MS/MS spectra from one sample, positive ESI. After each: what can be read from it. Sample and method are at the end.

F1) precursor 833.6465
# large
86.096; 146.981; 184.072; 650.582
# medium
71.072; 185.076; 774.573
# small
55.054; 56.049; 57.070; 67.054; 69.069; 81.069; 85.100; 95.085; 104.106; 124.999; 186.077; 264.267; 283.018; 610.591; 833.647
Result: C47H91N2NaO6P+; most likely C47H91N2O6P as [M+Na]+. No structure assigned. Class: Sphingolipids. Retention 12.7 min.

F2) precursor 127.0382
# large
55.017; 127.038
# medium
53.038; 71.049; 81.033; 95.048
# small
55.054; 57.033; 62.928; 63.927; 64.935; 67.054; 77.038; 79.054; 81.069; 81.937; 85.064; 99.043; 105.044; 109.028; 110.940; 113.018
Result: Composition C6H7O3+; not identified further. Retention 12.8 min.

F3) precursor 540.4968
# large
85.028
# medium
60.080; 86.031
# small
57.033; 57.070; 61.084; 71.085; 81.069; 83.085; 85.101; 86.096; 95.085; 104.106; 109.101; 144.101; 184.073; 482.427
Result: Composition C33H66NO4+; not identified further. Class: Fatty Acyls. Retention 12.8 min.

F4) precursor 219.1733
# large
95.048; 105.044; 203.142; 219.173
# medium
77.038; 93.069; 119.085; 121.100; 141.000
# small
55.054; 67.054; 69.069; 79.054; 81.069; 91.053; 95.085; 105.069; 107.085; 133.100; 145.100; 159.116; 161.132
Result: Composition C15H23O+; not identified further. Retention 12.8 min.
Structure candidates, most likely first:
- 3,5-Di-tert-butyl-4-hydroxybenzyl alcohol, CC(C)(C)c1cc(CO)cc(C(C)(C)C)c1O as [M+H-H2O]+ 0.19
- Muurolladie-3-One, CC1=CC2C(CC1=O)C(C)=CCC2C(C)C as [M+H]+ 0.04
- other 0.77

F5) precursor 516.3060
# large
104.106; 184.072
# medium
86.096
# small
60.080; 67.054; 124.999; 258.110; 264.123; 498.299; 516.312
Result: LPC 18:4, C26H46NO7P, [M+H]+; lysophosphatidylcholine by its class-specific fragments. The chain is known only by its carbons and double bonds. Retention 12.8 min.

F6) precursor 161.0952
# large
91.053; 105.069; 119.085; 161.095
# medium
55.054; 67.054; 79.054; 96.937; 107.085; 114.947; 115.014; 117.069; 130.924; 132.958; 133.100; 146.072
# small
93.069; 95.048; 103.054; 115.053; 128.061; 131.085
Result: Composition C11H13O+; not identified further. Possibly formed in the source. Retention 12.8 min.

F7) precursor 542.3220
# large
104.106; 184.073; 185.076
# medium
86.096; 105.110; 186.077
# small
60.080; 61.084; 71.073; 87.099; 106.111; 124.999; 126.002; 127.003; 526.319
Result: LPC 20:5, C28H48NO7P, [M+H]+; lysophosphatidylcholine by its class-specific fragments. The chain is known only by its carbons and double bonds. Retention 12.9 min.

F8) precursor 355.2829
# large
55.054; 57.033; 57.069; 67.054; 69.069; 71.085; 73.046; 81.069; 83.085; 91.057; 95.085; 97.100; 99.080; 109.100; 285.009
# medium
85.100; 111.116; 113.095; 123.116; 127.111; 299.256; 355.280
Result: Composition C21H39O4+; not identified further. Retention 12.9 min.

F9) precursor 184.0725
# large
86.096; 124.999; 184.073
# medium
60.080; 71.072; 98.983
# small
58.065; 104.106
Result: Composition C5H15NO4P+; not identified further. Possibly formed in the source. Retention 12.9 min.

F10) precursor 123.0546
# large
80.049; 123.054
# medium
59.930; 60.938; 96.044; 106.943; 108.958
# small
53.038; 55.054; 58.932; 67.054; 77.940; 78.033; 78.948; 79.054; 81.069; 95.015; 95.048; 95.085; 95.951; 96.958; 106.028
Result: Best structure, with high confidence: Nicotinamide, NC(=O)c1cccnc1 (C6H6N2O, [M+H]+). Class: Pyridines and derivatives. Retention 12.9 min.
Structure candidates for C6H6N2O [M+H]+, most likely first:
- Nicotinamide, NC(=O)c1cccnc1 0.96
- other 0.04

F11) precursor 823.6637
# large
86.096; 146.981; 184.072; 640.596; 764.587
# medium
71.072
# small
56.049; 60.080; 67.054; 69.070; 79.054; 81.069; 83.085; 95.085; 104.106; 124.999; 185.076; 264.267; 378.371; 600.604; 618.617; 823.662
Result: [M+Na]+ of SM 41:1;O2, C46H93N2O6P. Retention 12.9 min.

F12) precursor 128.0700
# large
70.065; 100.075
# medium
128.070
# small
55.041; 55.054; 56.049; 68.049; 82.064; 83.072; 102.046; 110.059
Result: Composition C6H10NO2+; not identified further. Retention 12.9 min.
Structure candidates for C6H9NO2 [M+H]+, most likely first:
- 5,6,7,7a-tetrahydro-3H-pyrrolo[1,2-c][1,3]oxazol-1-one, O=C1OCN2CCCC12 0.21
- other 0.79

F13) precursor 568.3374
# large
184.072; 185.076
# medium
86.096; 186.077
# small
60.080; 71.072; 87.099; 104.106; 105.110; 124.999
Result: Lipid: LPC 22:6 (C30H50NO7P, [M+H]+). Retention 13.0 min.

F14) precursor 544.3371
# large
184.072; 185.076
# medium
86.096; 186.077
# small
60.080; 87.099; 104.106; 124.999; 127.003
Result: Fragments are those of a lysophosphatidylcholine. Mass fits LPC 20:4, C28H50NO7P, as [M+H]+. Retention 13.0 min.

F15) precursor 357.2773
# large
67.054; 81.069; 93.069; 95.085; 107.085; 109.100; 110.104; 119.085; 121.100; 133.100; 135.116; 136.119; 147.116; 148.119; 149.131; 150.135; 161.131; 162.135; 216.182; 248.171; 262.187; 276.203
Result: Composition C24H37O2+; not identified further. Retention 13.0 min.

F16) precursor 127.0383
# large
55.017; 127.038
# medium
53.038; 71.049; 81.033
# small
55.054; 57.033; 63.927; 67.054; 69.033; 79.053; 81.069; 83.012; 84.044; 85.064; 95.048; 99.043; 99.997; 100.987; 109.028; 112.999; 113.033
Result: Composition C6H7O3+; not identified further. Retention 13.0 min.

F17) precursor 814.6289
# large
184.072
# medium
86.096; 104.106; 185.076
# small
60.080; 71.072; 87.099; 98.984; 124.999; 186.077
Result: Lipid: PC 38:2 (C46H88NO8P, [M+H]+). Sum composition; the individual chains are not resolved. Retention 13.0 min.

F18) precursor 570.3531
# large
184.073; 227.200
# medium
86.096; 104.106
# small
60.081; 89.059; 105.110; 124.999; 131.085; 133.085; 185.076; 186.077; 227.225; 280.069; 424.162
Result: Lipid: LPC 22:5 (C30H52NO7P, [M+H]+). Double-bond position and branching are not determined. Retention 13.0 min.

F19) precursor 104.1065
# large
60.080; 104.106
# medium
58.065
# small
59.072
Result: Composition C5H14NO+; not identified further. Class: Organonitrogen compounds. Possibly formed in the source. Retention 13.1 min.

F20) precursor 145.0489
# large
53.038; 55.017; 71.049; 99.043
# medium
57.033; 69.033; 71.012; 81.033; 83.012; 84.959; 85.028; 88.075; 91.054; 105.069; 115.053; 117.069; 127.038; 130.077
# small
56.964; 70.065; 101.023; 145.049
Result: Composition C6H9O4+; not identified further. Retention 13.1 min.

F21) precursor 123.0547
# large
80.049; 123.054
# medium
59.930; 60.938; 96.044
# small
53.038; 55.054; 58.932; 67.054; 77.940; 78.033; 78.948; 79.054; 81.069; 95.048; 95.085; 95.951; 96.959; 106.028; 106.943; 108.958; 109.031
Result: Best structure, with high confidence: Nicotinamide, NC(=O)c1cccnc1 (C6H6N2O, [M+H]+). Class: Pyridines and derivatives. Retention 13.1 min.
Structure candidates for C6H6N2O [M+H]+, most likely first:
- Nicotinamide, NC(=O)c1cccnc1 0.97
- other 0.03

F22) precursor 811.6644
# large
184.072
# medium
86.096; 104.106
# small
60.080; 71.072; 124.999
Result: Fragments are those of a sphingomyelin. Mass fits SM 42:3;O2, C47H91N2O6P, as [M+H]+. Only the total of carbons and double bonds is known. Retention 13.1 min.

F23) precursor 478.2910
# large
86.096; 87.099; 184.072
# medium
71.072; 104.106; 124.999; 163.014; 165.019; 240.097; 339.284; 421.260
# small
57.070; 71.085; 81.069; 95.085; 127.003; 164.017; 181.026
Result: Level 3: LPC 15:2 | C23H44NO7P | [M+H]+. The chain is known only by its carbons and double bonds. Retention 13.1 min.

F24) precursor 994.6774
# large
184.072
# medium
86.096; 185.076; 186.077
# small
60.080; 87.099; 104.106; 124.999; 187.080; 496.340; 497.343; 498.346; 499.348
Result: Unassigned. Retention 13.1 min.

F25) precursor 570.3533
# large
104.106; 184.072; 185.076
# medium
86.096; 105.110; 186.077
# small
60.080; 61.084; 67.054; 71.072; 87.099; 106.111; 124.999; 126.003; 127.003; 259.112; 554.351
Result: [M+H]+ of LPC 22:5, C30H52NO7P (rule-based lipid annotation). Double-bond position and branching are not determined. Retention 13.1 min.

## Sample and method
Organism or sample type: Homo sapiens
Acquired on: Orbitrap Fusion Lumos
Sample metadata: group: suite 1 material A; extract: cold ethanol protein precipitation; material: plasma (NIST RM 8231 suite); method: C18 HSS T3, positive mode
Title: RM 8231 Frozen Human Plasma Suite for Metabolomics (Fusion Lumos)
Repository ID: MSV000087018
